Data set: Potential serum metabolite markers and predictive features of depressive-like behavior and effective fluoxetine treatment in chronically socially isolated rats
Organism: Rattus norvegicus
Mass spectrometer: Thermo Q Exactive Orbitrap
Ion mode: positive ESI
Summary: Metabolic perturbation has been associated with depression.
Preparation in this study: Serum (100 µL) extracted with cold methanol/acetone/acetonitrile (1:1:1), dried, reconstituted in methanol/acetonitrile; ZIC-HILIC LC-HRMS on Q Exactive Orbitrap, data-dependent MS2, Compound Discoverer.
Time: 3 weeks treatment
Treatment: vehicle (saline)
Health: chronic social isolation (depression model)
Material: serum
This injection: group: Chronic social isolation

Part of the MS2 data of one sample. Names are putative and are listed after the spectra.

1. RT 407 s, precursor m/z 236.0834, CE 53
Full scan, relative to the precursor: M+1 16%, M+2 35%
89.0388 / 16 C7H5+
91.0546 / 11 C7H7+
98.9999 / 7 C5H4Cl+
103.0547 / 5 C8H7+
115.0546 / 100 C9H7+
116.0624 / 100 C9H8+•
117.0702 / 12 C9H9+
125.0157 / 82 C7H6Cl+
138.9950 / 11 C7H4ClO+
141.0702 / 29 C11H9+
142.0782 / 22 C11H10+•
149.0159 / 5 C9H6Cl+
151.0314 / 67 C9H8Cl+
177.0472 / 13 C11H10Cl+
195.0578 / 65 C11H12ClO+
2. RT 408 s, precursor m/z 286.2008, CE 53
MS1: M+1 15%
55.0548 / 19 C4H7+
57.0341 / 6 C3H5O+
60.0812 / 7 C3H10N+
85.0287 / 100 C4H5O2+
91.9491 / 5
227.1281 / 5 C12H19O4+
286.2024 / 33 C15H28NO4+ (precursor)
3. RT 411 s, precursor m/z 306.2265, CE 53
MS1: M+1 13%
55.0548 / 34 C4H7+
67.0547 / 6 C5H7+
69.0701 / 14 C5H9+
70.0655 / 40 C4H8N+
74.0606 / 6 C3H8NO+
88.0759 / 39 C4H10NO+
91.9507 / 10
102.0916 / 18 C5H12NO+
151.0788 / 6
244.1914 / 41 C13H26NO3+
306.2286 / 100 C15H32NO5+ (precursor)
4. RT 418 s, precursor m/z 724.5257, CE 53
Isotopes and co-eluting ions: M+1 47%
53.0391 / 14 C4H5+
55.0184 / 16 C3H3O+
55.0547 / 65 C4H7+
57.0341 / 14 C3H5O+
57.0705 / 9 C4H9+
65.0388 / 15 C5H5+
67.0546 / 74 C5H7+
69.0339 / 16 C4H5O+
69.0704 / 17 C5H9+
79.0545 / 72 C6H7+
81.0701 / 33 C6H9+
91.0546 / 100 C7H7+
91.9480 / 10
93.0702 / 15 C7H9+
95.0494 / 43 C6H7O+
95.0857 / 14 C7H11+
98.9846 / 14 H4O4P+
105.0449 / 19
105.0704 / 30 C8H9+
117.0707 / 9 C9H9+
119.0858 / 9 C9H11+
319.9643 / 10
349.7798 / 10
361.2750 / 17 C23H37O3+
364.2614 / 23 C18H39NO4P+
462.8956 / 10
637.9666 / 9
724.5311 / 76 C41H75NO7P+ (precursor)
5. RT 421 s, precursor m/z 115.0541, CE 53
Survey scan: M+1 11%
50.9329 / 4
51.9617 / 4
63.0235 / 4 C5H3+
65.0388 / 8 C5H5+
74.0601 / 5
89.0389 / 16 C7H5+
106.1456 / 4
115.0546 / 100 C9H7+ (precursor)
6. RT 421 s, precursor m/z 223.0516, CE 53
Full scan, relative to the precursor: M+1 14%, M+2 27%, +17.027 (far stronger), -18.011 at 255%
55.0183 / 5 C3H3O+
55.9457 / 16
65.0389 / 5 C5H5+
89.0389 / 12 C7H5+
91.9500 / 23
115.0546 / 41 C9H7+
116.0629 / 7
125.0156 / 100 C7H6Cl+
126.0190 / 18
128.0619 / 8
138.9948 / 8 C7H4ClO+
141.0704 / 95 C11H9+
142.0786 / 58 C11H10+•
149.0156 / 8 C9H6Cl+
162.0234 / 18 C10H7Cl+•
177.0468 / 30 C11H10Cl+
179.0261 / 6 C10H8ClO+
195.0567 / 14
205.0421 / 26 C12H10ClO+
223.0510 / 9 C12H12ClO2+ (precursor)
7. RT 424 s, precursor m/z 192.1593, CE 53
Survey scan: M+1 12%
55.0546 / 8 C4H7+
56.0500 / 18 C3H6N+
58.0656 / 15 C3H8N+
59.0496 / 57 C3H7O+
68.0499 / 7 C4H6N+
70.0654 / 14 C4H8N+
79.0544 / 9 C6H7+
83.0857 / 5
98.0968 / 72 C6H12N+
116.1073 / 20 C6H14NO+
156.1391 / 22 C9H18NO+
174.1496 / 61 C9H20NO2+
192.1598 / 100 C9H22NO3+ (precursor)
8. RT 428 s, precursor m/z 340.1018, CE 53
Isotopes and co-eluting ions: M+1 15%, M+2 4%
55.0184 / 22 C3H3O+
57.0340 / 7 C3H5O+
71.0130 / 21 C3H3O2+
72.9453 / 4
73.0288 / 23 C3H5O2+
85.0287 / 16 C4H5O2+
91.0547 / 24
91.9494 / 6
94.0653 / 28 C6H8N+
104.0498 / 8 C7H6N+
118.0337 / 4
118.0657 / 16
122.0606 / 37 C7H8NO+
131.0347 / 4
139.9307 / 5
146.0606 / 9 C9H8NO+
164.0711 / 100 C9H10NO2+
243.9682 / 5
291.8825 / 5
340.1036 / 31 C15H18NO8+ (precursor)
9. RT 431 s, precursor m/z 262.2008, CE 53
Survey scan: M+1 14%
53.0391 / 2 C4H5+
55.0184 / 3 C3H3O+
55.0547 / 32 C4H7+
56.0499 / 2 C3H6N+
58.0656 / 3 C3H8N+
59.0494 / 3 C3H7O+
63.9047 / 2
67.0545 / 5 C5H7+
69.0702 / 18 C5H9+
70.0655 / 27 C4H8N+
73.0649 / 2 C4H9O+
79.0545 / 4 C6H7+
88.0760 / 24 C4H10NO+
93.0701 / 3 C7H9+
95.0494 / 2 C6H7O+
95.0858 / 2 C7H11+
97.1016 / 4 C7H13+
102.0917 / 10 C5H12NO+
106.0865 / 8 C4H12NO2+
118.1109 / 2
233.7618 / 2
244.1919 / 23 C13H26NO3+
262.2020 / 100 C13H28NO4+ (precursor)
10. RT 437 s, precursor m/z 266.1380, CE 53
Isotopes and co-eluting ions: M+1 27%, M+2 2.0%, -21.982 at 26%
53.0389 / 5 C4H5+
57.0340 / 6 C3H5O+
84.0810 / 4 C5H10N+
85.0287 / 100 C4H5O2+
95.0497 / 17 C6H7O+
105.0339 / 11 C7H5O+
105.0449 / 5
207.0655 / 4 C11H11O4+
266.1400 / 19 C14H20NO4+ (precursor)
11. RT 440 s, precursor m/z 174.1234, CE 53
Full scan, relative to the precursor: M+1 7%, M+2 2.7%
55.0547 / 24 C4H7+
59.0496 / 19 C3H7O+
71.0606 / 62 C3H7N2+
85.0646 / 6 C5H9O+
86.0603 / 13 C4H8NO+
87.0443 / 41 C4H7O2+
87.0807 / 10 C5H11O+
91.0542 / 7
128.1076 / 10
141.8771 / 7
174.1246 / 100 C7H16N3O2+ (precursor)
12. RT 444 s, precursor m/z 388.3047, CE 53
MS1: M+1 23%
55.0548 / 13 C4H7+
57.0341 / 10 C3H5O+
58.0655 / 6 C3H8N+
60.0812 / 12 C3H10N+
85.0286 / 100 C4H5O2+
271.9819 / 7
388.3062 / 39 C21H42NO5+ (precursor)

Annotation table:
1 (236.0834): Composition C13H15ClNO+; not identified further.
2 (286.2008): Lipid: CAR 8:1 (C15H27NO4, [M+H]+).
3 (306.2265): Best ion formula, uncertain: C15H32NO5+.
4 (724.5257): Composition C41H75NO7P+; not identified further. Class: Glycerophospholipids.
5 (115.0541): Composition C9H7+; not identified further. Estimated probability 0.99.
6 (223.0516): Composition C12H12ClO2+; not identified further.
7 (192.1593): Triisopropanolamine, C9H21NO3, [M+H]+, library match (level 2). SMILES C(C)(O)CN(CC(C)O)CC(C)O
8 (340.1018): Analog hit: Acetaminophen glucuronide | CC(=O)Nc1ccc(OC2OC(C(=O)O)C(O)C(O)C2O)cc1 | [M+H]+ | delta +12.0000 | +C. Formula C15H17NO8, [M+H]+. The scaffold is a hypothesis.
9 (262.2008): Ion C13H28NO4+, likely [M+H]+ of C13H27NO4; structure open. Class: Fatty Acyls. Estimated probability 0.95.
Chance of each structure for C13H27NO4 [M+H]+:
  O=C(O)CCCCCCCCN(CCO)CCO (in silico): 15%
  none of these: 85%
10 (266.1380): Composition C14H20NO4+; not identified further.
11 (174.1234): Composition C7H16N3O2+; not identified further. Estimated probability 0.97.
12 (388.3047): acylcarnitine; CAR 14:0;O; C21H41NO5; [M+H]+.
